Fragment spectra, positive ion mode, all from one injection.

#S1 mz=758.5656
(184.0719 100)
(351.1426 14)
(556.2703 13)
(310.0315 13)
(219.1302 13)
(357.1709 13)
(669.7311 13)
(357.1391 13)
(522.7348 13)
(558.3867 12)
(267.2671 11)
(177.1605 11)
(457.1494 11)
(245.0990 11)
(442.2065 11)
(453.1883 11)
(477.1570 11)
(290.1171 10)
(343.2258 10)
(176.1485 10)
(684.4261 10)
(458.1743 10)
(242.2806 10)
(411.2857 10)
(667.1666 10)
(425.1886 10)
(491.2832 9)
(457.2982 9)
PC 34:2, C42H80NO8P, [M+H]+; phosphatidylcholine by its class-specific fragments. Eluted at 7.2 min.
Assigned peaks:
184.0719 = C9H12O4+•
267.2671 = C18H35O+
357.1709 = C21H25O5+
411.2857 = C20H44O6P+

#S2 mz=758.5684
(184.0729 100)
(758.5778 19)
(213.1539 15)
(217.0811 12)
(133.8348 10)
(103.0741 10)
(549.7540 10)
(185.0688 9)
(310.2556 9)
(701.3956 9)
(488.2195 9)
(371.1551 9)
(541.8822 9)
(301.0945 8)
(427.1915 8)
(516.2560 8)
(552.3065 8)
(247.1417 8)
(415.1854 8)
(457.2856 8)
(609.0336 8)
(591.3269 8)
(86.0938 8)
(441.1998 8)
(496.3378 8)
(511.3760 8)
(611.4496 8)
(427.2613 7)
PC 34:2, C42H80NO8P, [M+H]+; phosphatidylcholine by its class-specific fragments. Eluted at 7.3 min.
Assigned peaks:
184.0729 = C5H15NO4P+
427.2613 = C23H40O5P+
496.3378 = C24H51NO7P+
511.3760 = C26H56O7P+
758.5778 = precursor

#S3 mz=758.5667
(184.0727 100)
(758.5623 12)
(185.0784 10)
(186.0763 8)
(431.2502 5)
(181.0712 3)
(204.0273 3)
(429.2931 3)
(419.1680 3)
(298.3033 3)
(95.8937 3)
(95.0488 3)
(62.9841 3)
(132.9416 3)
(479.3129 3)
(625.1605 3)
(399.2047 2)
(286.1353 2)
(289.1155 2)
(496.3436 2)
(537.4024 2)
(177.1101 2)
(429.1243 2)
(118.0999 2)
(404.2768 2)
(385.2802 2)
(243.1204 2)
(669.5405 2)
phosphatidylcholine; PC 34:2; C42H80NO8P; [M+H]+. Eluted at 8.4 min.
Assigned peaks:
184.0727 = C5H15NO4P+
758.5623 = precursor

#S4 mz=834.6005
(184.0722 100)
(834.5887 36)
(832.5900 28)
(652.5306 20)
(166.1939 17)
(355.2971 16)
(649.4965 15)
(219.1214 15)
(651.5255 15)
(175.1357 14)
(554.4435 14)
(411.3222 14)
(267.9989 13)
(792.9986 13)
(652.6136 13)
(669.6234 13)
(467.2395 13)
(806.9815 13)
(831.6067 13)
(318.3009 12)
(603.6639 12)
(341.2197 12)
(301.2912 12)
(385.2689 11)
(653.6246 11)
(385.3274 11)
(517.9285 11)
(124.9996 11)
Lipid: PC 40:6 (C48H84NO8P, [M+H]+). Eluted at 9.6 min.
Assigned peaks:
124.9996 = C2H6O4P+
175.1357 = C12H17N+•
184.0722 = C5H15NO4P+
219.1214 = C10H19O5+
267.9989 = C10H7NO6P+
318.3009 = C18H40NO3+
341.2197 = C18H31NO5+•
411.3222 = C21H48O5P+
649.4965 = C39H70O5P+
653.6246 = C45H81O2+

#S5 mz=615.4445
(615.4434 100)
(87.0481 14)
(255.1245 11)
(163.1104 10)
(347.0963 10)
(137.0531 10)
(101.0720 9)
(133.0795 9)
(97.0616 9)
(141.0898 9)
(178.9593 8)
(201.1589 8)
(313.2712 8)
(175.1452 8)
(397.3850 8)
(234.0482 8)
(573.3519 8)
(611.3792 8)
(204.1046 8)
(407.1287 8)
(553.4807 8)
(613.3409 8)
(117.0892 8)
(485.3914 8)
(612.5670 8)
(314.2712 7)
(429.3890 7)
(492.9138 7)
Unknown. Eluted at 9.7 min.

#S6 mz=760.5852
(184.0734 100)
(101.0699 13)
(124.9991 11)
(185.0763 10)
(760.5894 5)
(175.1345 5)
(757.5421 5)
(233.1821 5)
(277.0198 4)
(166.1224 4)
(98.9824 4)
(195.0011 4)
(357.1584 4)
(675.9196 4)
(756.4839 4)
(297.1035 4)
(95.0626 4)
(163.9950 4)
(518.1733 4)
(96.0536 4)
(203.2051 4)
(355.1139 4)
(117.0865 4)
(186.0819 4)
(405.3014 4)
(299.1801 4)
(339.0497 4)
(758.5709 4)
phosphatidylcholine; PC 34:1; C42H82NO8P; [M+H]+. Eluted at 10.0 min.
Assigned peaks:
124.9991 = C2H6O4P+
166.1224 = C10H16NO+
184.0734 = C5H15NO4P+
760.5894 = precursor

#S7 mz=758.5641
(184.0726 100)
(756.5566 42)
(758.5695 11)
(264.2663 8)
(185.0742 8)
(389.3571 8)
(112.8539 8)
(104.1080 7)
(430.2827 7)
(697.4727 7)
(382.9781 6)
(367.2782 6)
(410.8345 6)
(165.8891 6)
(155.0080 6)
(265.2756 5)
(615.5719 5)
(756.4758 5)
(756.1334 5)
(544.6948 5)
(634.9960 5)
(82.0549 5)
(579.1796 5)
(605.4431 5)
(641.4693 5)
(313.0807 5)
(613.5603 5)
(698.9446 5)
[M+H]+ of PC 34:2, C42H80NO8P (rule-based lipid annotation). Only the total of carbons and double bonds is known. Eluted at 10.2 min.
Assigned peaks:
184.0726 = C5H15NO4P+
615.5719 = C41H75O3+
641.4693 = C40H66O4P+
758.5695 = precursor

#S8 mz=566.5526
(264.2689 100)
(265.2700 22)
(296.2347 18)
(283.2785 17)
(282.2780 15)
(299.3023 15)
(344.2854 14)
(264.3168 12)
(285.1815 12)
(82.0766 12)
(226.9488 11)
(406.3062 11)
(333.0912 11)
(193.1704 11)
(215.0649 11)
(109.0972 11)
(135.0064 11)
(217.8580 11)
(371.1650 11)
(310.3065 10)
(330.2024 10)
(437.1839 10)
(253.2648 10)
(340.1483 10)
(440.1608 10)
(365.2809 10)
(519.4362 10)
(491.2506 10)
Fragments are those of a ceramide. Mass fits Cer 18:1;O2/18:0, C36H71NO3, as [M+H]+. Eluted at 11.4 min.
Assigned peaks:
264.2689 = C18H34N+
282.2780 = C18H36NO+

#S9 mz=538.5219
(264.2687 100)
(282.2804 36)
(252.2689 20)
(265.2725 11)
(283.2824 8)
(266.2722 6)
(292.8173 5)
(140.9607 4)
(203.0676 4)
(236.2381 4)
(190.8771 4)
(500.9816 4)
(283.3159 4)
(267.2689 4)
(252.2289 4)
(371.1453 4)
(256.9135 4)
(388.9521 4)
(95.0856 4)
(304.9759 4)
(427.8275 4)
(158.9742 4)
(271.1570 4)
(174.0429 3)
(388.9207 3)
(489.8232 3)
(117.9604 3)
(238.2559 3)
ceramide; Cer 18:1;O2/16:0; C34H67NO3; [M+H]+. Eluted at 12.7 min.
Assigned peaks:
236.2381 = C16H30N+
252.2689 = C17H34N+
264.2687 = C18H34N+
267.2689 = C18H35O+
282.2804 = C18H36NO+

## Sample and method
Organism: Mus musculus
Mass spectrometer: maXis
Extract: methanol-water (1:1)
Method: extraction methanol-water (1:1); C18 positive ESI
Sex: female
Health: healthy
Genotype: specific pathogen free
Dataset: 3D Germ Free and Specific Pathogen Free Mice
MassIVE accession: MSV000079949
